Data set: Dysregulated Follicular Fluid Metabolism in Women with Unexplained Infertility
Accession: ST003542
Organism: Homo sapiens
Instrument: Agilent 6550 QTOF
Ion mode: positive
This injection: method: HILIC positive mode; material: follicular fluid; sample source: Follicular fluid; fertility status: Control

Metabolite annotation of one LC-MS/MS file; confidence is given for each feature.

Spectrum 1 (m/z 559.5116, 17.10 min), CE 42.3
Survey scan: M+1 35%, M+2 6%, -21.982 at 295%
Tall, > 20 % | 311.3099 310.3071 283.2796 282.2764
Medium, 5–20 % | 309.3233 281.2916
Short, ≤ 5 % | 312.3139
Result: Ion C34H68N2NaO2+, likely [M+Na]+ of C34H68N2O2; structure open. Another ion of the same compound would help confirm this.
Peaks:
- 281.2916 = C18H37N2+
- 282.2764 = C18H36NO+
- 309.3233 = C20H41N2+
- 310.3071 = C20H40NO+

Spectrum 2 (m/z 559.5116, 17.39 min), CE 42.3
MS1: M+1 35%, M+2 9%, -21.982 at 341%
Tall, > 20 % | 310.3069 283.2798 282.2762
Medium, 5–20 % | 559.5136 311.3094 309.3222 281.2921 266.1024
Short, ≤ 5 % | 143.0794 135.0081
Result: Ion C34H68N2NaO2+, likely [M+Na]+ of C34H68N2O2; structure open. Another ion of the same compound would help confirm this.
Peaks:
- 143.0794 = C6H11N2O2+
- 281.2921 = C18H37N2+
- 282.2762 = C18H36NO+
- 309.3222 = C20H41N2+
- 310.3069 = C20H40NO+
- 559.5136 = C34H68N2NaO2+ precursor

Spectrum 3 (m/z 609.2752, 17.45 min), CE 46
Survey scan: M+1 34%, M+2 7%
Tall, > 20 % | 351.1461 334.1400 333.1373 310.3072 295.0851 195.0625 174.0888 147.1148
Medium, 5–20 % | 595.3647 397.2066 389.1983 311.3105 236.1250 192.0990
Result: Reserpine, COC(=O)C1C2CC3c4[nH]c5cc(OC)ccc5c4CCN3CC2CC(OC(=O)c2cc(OC)c(OC)c(OC)c2)C1OC or a close isomer (C33H40N2O9, [M+H]+).
Peaks:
- 147.1148 = C11H15+
- 195.0625 = C10H11O4+
- 236.1250 = C13H18NO3+
- 295.0851 = C20H11N2O+
- 333.1373 = C24H17N2+
Candidates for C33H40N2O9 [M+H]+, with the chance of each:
- 20% Reserpine, COC(=O)C1C2CC3c4[nH]c5cc(OC)ccc5c4CCN3CC2CC(OC(=O)c2cc(OC)c(OC)c(OC)c2)C1OC
- 11% Methoserpidine, COC(=O)C1C2CC3c4[nH]c5ccc(OC)cc5c4CCN3CC2CC(OC(=O)c2cc(OC)c(OC)c(OC)c2)C1OC
- 69% something else
